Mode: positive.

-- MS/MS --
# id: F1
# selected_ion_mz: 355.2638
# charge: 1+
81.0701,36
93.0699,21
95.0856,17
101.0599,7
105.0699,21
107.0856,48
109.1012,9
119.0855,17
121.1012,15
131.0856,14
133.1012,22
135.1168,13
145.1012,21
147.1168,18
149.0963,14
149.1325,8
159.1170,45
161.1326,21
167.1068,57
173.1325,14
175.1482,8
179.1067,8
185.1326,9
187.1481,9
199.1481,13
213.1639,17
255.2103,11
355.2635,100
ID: Ion formula C24H35O2+; adduct and structure open. May be an in-source fragment. Retention time: 209 s.

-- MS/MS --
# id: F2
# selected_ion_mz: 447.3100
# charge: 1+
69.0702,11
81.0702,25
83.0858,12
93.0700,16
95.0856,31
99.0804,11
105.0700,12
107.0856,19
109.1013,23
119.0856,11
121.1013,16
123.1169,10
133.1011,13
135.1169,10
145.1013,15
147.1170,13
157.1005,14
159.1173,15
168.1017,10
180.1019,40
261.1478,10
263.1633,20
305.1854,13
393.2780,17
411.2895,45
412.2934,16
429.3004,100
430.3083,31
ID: Ion formula C27H43O5+; adduct and structure open. Retention time: 219 s.
Candidates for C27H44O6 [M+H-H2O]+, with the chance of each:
Ecdysone, CC(C(O)CCC(C)(C)O)C1CCC2(O)C3=CC(=O)C4CC(O)C(O)CC4(C)C3CCC12C: 0.20
something else: 0.80

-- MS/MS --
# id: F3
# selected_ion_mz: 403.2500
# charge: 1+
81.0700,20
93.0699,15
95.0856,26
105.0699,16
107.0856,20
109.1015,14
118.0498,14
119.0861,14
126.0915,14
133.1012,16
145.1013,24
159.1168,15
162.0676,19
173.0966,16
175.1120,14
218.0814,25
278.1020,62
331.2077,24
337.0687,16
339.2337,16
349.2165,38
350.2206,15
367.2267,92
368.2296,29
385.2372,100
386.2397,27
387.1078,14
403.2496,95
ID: Fragments: 385.2372 C24H33O4+, 367.2267 C24H31O3+, 349.2165 C24H29O2+. Ion formula C24H35O5+; adduct and structure open. Retention time: 201 s.

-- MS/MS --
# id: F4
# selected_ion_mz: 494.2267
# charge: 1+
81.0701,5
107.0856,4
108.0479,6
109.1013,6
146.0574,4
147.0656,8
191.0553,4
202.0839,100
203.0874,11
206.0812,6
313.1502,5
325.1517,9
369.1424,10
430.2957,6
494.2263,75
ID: Unknown. Retention time: 194 s.

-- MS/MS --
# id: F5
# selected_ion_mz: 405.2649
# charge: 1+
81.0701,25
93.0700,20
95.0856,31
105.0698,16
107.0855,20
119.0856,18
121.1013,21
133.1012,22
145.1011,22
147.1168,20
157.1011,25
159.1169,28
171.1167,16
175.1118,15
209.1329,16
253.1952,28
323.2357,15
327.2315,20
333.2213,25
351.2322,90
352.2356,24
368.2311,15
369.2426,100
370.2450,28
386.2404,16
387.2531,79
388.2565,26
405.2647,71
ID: Main product ions: 387.2531 C24H35O4+, 369.2426 C24H33O3+, 351.2322 C24H31O2+, 95.0856 C7H11+. Ion formula C24H37O5+; adduct and structure open. Class: Steroids and steroid derivatives. Retention time: 212 s.

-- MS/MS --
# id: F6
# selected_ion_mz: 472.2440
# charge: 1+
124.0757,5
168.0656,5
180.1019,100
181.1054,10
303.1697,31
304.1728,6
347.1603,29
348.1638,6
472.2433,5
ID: Unassigned. Retention time: 192 s.

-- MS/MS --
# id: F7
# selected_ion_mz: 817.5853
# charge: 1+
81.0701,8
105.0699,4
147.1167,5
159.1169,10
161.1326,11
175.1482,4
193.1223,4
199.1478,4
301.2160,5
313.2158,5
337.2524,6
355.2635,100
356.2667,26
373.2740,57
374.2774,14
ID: Peaks explained: 373.2740 C24H37O3+, 355.2635 C24H35O2+. Ion formula C48H81O10+; adduct and structure open. Class: Steroids and steroid derivatives. Retention time: 223 s.
Candidates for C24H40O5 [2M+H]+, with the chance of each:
cholic acid, CC(CCC(=O)O)C1CCC2C3C(O)CC4CC(O)CCC4(C)C3CC(O)C12C: 0.30
something else: 0.70

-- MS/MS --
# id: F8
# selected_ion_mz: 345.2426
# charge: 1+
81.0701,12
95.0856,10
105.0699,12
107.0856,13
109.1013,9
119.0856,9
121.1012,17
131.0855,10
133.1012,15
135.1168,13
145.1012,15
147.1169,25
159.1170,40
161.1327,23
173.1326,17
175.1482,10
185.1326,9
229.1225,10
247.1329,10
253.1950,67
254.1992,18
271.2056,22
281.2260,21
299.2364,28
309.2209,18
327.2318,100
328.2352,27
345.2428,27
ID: Assigned ions: 327.2318 C22H31O2+, 253.1950 C19H25+, 159.1170 C12H15+. Ion formula C22H33O3+; adduct and structure open. Retention time: 214 s.

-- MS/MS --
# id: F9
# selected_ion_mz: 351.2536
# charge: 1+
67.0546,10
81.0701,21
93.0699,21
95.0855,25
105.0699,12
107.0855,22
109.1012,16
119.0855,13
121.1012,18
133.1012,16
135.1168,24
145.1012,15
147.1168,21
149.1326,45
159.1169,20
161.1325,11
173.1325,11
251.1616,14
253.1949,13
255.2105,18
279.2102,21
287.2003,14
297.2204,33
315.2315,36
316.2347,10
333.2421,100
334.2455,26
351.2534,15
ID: Fragments: 333.2421 C21H33O3+, 315.2315 C21H31O2+, 297.2204 C21H29O+, 149.1326 C11H17+. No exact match. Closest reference: aphidicolin, CC1(CO)C(O)CCC2(C)C1CCC1CC3CC12CCC3(O)CO ([M+H-H2O]+ 321.2424), shifted by +30.0106 (+CH2O). 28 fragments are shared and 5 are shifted. That gives C21H35O4+. Treat the relationship as a lead only. Retention time: 224 s.

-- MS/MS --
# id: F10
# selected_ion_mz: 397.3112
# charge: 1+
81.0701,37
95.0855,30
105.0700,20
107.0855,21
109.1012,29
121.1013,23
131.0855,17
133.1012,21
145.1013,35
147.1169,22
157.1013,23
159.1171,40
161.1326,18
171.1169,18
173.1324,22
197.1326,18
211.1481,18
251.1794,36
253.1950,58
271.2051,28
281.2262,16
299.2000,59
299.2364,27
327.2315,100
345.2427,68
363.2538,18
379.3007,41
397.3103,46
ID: Main product ions: 379.3007 C27H39O+, 327.2315 C22H31O2+, 299.2000 C20H27O2+, 253.1950 C19H25+. Ion formula C27H41O2+; adduct and structure open. Retention time: 213 s.

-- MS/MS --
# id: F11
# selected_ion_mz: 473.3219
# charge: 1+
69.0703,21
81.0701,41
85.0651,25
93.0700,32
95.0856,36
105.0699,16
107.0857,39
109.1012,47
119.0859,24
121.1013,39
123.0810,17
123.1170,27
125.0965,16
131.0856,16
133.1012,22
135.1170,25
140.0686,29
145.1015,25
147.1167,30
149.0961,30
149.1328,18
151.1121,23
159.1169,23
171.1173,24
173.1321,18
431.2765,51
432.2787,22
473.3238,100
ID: C27H46NaO5+; most likely C27H46O5 as [M+Na]+. No structure assigned. Retention time: 227 s.
Candidates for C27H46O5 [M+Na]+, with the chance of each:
CC(C)OC(=O)CCC(C)C1CCC2C3C(O)C(O)C4CC(O)CCC4(C)C3CCC12C: 0.14
CCCOC(=O)CCC(C)C1CCC2C3C(O)CC4CC(O)CCC4(C)C3CC(O)C12C: 0.03
something else: 0.83

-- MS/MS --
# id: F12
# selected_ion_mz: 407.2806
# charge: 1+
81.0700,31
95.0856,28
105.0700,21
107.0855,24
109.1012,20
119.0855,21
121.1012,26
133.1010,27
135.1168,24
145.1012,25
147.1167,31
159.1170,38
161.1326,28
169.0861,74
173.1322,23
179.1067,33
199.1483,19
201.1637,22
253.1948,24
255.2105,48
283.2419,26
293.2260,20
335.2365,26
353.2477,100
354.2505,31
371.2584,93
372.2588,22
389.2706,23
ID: C24H39O5+; most likely C24H38O5 as [M+H]+. No structure assigned. Class: Steroids and steroid derivatives. Retention time: 192 s.

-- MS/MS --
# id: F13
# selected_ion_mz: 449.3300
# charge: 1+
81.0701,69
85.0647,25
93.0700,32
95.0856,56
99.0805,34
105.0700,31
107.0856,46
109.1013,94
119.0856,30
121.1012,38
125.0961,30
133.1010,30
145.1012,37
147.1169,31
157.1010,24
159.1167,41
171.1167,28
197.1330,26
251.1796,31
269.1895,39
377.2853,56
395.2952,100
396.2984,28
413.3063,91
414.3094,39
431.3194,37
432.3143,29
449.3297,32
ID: Assigned ions: 413.3063 C27H41O3+, 395.2952 C27H39O2+, 109.1013 C8H13+, 81.0701 C6H9+. Ion formula C27H45O5+; adduct and structure open. Class: Steroids and steroid derivatives. Retention time: 196 s.

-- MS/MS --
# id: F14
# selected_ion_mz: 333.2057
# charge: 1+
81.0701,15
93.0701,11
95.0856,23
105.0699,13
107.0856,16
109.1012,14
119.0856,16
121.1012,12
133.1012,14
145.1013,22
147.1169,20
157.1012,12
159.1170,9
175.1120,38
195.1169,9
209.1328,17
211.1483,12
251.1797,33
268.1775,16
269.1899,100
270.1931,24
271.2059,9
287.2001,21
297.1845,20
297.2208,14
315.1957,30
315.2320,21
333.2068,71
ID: Ion formula C20H29O4+; adduct and structure open. Class: Prenol lipids. Retention time: 207 s.

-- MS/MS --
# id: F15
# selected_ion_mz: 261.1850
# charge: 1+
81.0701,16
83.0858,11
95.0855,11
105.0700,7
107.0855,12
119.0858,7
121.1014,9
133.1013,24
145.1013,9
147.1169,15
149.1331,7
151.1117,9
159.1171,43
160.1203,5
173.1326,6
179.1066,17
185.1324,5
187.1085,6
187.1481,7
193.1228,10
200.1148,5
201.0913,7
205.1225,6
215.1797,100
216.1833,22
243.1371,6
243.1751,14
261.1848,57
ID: Ion formula C17H25O2+; adduct and structure open. Retention time: 195 s.

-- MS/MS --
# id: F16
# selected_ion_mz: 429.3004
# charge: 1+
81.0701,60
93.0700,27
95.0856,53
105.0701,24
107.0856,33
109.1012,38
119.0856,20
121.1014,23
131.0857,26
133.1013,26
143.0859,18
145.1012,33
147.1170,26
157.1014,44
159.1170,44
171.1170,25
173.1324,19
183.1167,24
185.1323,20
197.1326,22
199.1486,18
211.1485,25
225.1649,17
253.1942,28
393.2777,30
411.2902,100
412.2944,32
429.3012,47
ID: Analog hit: Gitoxigenin | CC12CCC(O)CC1CCC1C2CCC2(C)C(C3=CC(=O)OC3)C(O)CC12O | [M+H-H2O]+ | delta +56.0626 | +C4H8. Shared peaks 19, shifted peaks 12. Ion formula C27H41O4+. The formula is firmer than the structure. Retention time: 200 s.

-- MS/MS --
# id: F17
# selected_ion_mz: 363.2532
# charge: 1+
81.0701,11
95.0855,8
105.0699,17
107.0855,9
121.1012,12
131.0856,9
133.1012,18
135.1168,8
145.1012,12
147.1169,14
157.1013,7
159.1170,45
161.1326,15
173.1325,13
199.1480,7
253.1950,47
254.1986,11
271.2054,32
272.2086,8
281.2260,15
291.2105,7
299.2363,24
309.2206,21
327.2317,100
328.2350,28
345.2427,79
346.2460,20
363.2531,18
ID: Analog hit: Digitoxigenin | CC12CCC(O)CC1CCC1C2CCC2(C)C(C3=CC(=O)OC3)CCC12O | [M+H]+ | delta -12.0000 | -C. 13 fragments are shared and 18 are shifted. Formula C22H34O4, [M+H]+. The link is tentative. Retention time: 214 s.

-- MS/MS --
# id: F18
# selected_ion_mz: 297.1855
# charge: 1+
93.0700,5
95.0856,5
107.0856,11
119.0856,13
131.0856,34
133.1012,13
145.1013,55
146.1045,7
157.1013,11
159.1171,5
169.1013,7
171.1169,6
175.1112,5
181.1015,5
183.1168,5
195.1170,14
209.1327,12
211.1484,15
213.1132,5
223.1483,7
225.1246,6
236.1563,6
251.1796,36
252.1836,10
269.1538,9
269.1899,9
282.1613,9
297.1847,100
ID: Peaks explained: 251.1796 C19H23+, 211.1484 C16H19+, 195.1170 C15H15+, 145.1013 C11H13+, 131.0856 C10H11+, 119.0856 C9H11+. Ion formula C20H25O2+; adduct and structure open. Retention time: 205 s.

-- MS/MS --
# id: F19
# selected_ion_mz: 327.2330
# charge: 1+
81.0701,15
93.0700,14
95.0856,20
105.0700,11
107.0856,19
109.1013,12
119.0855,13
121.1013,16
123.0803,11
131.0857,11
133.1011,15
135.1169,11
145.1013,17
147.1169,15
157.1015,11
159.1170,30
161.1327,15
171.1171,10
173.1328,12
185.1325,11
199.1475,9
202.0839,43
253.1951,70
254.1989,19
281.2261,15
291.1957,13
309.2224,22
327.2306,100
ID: Assigned ions: 309.2224 C22H29O+, 253.1951 C19H25+, 159.1170 C12H15+, 145.1013 C11H13+, 107.0856 C8H11+, 95.0856 C7H11+. Ion formula C22H31O2+; adduct and structure open. Class: Steroids and steroid derivatives. Retention time: 204 s.

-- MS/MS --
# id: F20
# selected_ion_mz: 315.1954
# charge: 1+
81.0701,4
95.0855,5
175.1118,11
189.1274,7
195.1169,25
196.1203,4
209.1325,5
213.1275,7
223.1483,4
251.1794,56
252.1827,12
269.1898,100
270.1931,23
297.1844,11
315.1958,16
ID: Ion formula C20H27O3+; adduct and structure open. Class: Prenol lipids. Retention time: 227 s.

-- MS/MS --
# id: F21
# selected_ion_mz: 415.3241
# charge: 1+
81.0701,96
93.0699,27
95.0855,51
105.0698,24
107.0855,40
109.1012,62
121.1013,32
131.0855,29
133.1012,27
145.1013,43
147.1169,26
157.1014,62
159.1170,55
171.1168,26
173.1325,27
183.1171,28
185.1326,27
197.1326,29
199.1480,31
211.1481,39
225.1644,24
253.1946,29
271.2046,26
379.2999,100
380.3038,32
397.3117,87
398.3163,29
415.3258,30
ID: Ion formula C27H43O3+; adduct and structure open. Class: Steroids and steroid derivatives. Retention time: 201 s.

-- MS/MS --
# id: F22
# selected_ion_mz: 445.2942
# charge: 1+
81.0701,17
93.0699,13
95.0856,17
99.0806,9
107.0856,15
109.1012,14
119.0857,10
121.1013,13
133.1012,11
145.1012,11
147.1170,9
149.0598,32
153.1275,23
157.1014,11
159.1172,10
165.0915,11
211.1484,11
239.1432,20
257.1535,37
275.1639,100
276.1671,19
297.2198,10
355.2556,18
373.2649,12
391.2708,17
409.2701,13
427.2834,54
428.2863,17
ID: Fragment formulas: 427.2834 C27H39O4+, 275.1639 C17H23O3+, 257.1535 C17H21O2+, 239.1432 C17H19O+, 153.1275 C10H17O+, 149.0598 C9H9O2+. Ion formula C27H41O5+; adduct and structure open. Retention time: 220 s.

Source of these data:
Organism: Rattus norvegicus
MS platform: Q Exactive
Material: feces
Project: ONR RatStudy
